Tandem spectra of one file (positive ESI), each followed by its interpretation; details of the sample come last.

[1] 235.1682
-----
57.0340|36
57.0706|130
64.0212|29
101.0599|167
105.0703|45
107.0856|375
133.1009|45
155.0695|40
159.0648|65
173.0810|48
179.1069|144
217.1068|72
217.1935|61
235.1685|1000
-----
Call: C15H23O2+; most likely C15H22O2 as [M+H]+. No structure assigned. Likely class: Benzene and substituted derivatives. Estimated probability 0.97. Eluted at 9.9 min.
Ranked candidates for C15H22O2 [M+H]+: 3,5-Ditert-butyl-4-hydroxybenzaldehyde, CC(C)(C)c1cc(C=O)cc(C(C)(C)C)c1O 30% | 3,5-Di-tert-butylsalicylaldehyde, CC(C)(C)c1cc(C=O)c(O)c(C(C)(C)C)c1 7% | other 63%

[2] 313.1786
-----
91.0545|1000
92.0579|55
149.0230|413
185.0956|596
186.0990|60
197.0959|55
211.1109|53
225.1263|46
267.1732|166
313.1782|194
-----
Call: Ion formula C20H25O3+; adduct and structure open. Estimated probability 1.00. Eluted at 9.6 min.

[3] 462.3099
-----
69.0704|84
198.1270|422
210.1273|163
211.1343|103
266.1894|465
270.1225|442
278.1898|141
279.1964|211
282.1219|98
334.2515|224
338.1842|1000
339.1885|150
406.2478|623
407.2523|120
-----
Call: C29H39N3O2, seen as [M+H]+. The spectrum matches echinulin, C=CC(C)(C)c1[nH]c2c(CC=C(C)C)cc(CC=C(C)C)cc2c1CC1NC(=O)C(C)NC1=O (MSI level 2). Eluted at 9.9 min.

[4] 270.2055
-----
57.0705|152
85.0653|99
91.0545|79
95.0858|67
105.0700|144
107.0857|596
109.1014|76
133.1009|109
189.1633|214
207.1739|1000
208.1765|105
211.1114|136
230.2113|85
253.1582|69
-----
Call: C15H28NO3+; most likely C15H24O3 as [M+NH4]+. No structure assigned. Estimated probability 0.97. Eluted at 9.3 min.

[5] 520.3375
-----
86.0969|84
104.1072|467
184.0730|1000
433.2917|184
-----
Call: [M+H]+ of LPC 18:2, C26H50NO7P (rule-based lipid annotation). Eluted at 9.2 min.

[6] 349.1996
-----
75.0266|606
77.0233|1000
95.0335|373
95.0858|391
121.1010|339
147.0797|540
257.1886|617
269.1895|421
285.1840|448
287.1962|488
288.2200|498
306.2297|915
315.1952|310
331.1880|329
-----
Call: C20H29O5+; most likely C20H28O5 as [M+H]+. No structure assigned. Estimated probability 0.93. Eluted at 9.2 min.

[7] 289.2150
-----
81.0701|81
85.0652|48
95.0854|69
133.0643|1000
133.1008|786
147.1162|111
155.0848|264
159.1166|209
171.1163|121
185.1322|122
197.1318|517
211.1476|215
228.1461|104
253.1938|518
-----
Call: Ion formula C19H29O2+; adduct and structure open. Estimated probability 1.00. Eluted at 9.8 min.

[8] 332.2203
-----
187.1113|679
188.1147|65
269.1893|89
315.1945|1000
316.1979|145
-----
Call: Ion formula C20H30NO3+; adduct and structure open. Estimated probability 0.98. Eluted at 9.6 min.

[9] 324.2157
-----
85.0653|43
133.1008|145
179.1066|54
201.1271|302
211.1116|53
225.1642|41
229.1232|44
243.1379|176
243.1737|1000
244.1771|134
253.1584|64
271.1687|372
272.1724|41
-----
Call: C18H30NO4+; most likely C18H26O4 as [M+NH4]+. No structure assigned. Estimated probability 0.99. Eluted at 9.2 min.

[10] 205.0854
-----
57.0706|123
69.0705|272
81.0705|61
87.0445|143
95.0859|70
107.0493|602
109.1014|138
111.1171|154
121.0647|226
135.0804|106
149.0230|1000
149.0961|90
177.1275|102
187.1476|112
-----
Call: Ion formula C12H13O3+; adduct and structure open. Estimated probability 1.00. Eluted at 9.3 min.
Ranked candidates for C12H14O4 [M+H-H2O]+: Monobutyl phthalate, CCCCOC(=O)c1ccccc1C(=O)O 30% | other 70%

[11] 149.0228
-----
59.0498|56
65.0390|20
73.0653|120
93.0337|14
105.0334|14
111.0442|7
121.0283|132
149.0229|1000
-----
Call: Ion formula C8H5O3+; adduct and structure open. Possibly formed in the source. Estimated probability 1.00. Eluted at 9.6 min.

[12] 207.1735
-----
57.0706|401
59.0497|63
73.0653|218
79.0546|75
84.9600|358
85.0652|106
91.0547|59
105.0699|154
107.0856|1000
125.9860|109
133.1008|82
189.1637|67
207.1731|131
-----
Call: Ion formula C14H23O+; adduct and structure open. Estimated probability 1.00. Eluted at 9.3 min.

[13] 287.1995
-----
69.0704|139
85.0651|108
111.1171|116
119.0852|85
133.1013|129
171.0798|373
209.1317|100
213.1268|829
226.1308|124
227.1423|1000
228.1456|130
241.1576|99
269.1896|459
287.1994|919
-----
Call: Ion formula C19H27O2+; adduct and structure open. Estimated probability 1.00. Eluted at 9.4 min.

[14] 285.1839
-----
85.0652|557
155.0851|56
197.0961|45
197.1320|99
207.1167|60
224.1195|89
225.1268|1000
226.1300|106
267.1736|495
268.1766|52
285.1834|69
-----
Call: Ion formula C19H25O2+; adduct and structure open. Estimated probability 1.00. Eluted at 9.2 min.

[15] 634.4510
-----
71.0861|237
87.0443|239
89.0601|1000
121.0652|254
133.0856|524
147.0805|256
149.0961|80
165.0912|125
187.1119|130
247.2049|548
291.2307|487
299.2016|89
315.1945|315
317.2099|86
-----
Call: Formula C33H60O10, ion [M+NH4]+. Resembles Nonoxynol-9 (c1(CCCCCCCCC)ccc(OCCOCCOCCOCCOCCOCCOCCOCCOCCO)cc1) but not peak for peak; possibly an isomer. Compound class: Benzenoids > Phenol ethers. Eluted at 9.8 min.

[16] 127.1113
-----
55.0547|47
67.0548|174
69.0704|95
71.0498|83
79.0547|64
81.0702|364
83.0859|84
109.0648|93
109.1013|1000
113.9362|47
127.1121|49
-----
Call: C8H15O+; most likely C8H14O as [M+H]+. No structure assigned. Likely class: Organooxygen compounds. Estimated probability 0.72. Eluted at 9.8 min.

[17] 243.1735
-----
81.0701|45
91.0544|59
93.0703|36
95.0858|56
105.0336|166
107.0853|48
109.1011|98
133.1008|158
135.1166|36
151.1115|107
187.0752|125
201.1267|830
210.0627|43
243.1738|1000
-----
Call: Ion formula C17H23O+; adduct and structure open. Estimated probability 0.90. Eluted at 9.1 min.

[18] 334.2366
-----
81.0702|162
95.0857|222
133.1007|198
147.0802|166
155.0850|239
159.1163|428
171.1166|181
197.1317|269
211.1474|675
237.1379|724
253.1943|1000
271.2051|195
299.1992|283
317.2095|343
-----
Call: C20H32NO3+; most likely C20H28O3 as [M+NH4]+. No structure assigned. Estimated probability 0.96. Eluted at 9.6 min.
Ranked candidates for C20H28O3 [M+NH4]+: CC(C)(O)c1ccc2c(c1)CCC1C(C)(C(=O)O)CCCC21C 8% | CC(C)c1ccc2c(c1)C(O)CC1C(C)(C(=O)O)CCCC21C 7% | Majusanic acid E, CC(CO)c1ccc2c(c1)CCC1C(C)(C(=O)O)CCCC21C 3% | other 82%

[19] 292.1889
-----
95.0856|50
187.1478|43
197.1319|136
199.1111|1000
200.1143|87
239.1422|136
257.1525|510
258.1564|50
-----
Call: C17H26NO3+; most likely C17H22O3 as [M+NH4]+. No structure assigned. Estimated probability 0.98. Eluted at 9.2 min.

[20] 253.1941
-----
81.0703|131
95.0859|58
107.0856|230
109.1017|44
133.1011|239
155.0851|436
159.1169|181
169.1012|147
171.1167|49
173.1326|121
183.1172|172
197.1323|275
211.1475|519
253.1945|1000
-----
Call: Ion formula C19H25+; adduct and structure open. Estimated probability 1.00. Eluted at 9.3 min.

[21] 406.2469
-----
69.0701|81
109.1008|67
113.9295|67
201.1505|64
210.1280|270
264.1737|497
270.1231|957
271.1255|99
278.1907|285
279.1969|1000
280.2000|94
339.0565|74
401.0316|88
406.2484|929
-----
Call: C25H32N3O2+; most likely C25H31N3O2 as [M+H]+. No structure assigned. Likely class: Carboxylic acids and derivatives. Estimated probability 0.96. Eluted at 9.8 min.

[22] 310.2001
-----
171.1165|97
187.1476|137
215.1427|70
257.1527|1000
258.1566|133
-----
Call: Ion formula C17H28NO4+; adduct and structure open. Another ion of the same compound would help confirm this. Estimated probability 0.93. Eluted at 9.1 min.

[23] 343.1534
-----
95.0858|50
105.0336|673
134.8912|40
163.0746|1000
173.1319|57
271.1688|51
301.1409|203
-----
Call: Ion formula C20H23O5+; adduct and structure open. Likely class: Benzene and substituted derivatives. Estimated probability 1.00. Eluted at 9.9 min.

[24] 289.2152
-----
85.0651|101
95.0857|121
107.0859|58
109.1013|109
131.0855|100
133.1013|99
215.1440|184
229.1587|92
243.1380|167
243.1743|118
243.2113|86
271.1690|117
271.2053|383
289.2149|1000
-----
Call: Ion formula C19H29O2+; adduct and structure open. Estimated probability 1.00. Eluted at 9.2 min.

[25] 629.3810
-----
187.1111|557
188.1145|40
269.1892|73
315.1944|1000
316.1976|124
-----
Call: Ion formula C40H53O6+; adduct and structure open. Likely class: Prenol lipids. Estimated probability 0.96. Eluted at 9.6 min.

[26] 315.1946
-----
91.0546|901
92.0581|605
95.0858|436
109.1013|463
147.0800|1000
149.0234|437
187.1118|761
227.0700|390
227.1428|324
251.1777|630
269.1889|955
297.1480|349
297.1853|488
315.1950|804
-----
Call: Ion formula C20H27O3+; adduct and structure open. Estimated probability 1.00. Eluted at 9.3 min.

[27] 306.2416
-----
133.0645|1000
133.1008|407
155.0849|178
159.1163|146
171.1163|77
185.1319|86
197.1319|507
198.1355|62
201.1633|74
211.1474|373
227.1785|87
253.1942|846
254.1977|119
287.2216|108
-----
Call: C19H32NO2+; most likely C19H28O2 as [M+NH4]+. No structure assigned. Estimated probability 0.97. Eluted at 9.8 min.

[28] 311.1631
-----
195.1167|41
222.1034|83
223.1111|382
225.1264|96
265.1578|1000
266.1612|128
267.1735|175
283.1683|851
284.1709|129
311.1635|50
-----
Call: Ion formula C20H23O3+; adduct and structure open. Estimated probability 0.97. Eluted at 9.9 min.

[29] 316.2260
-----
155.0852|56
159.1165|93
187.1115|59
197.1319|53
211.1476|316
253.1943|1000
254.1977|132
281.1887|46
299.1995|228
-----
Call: Ion formula C20H30NO2+; adduct and structure open. Estimated probability 1.00. Eluted at 9.4 min.

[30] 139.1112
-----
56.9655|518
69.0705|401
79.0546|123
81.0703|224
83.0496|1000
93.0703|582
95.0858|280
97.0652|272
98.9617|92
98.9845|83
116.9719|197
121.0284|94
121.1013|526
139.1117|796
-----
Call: Ion formula C9H15O+; adduct and structure open. Estimated probability 1.00. Eluted at 9.3 min.

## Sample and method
The study covers: Bacteria, Fungi
Acquired on: Q Exactive Plus
Setting: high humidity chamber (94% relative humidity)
Material: building material coupon swab
Title: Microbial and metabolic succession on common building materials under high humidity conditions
Tags: metabolomics, built environment
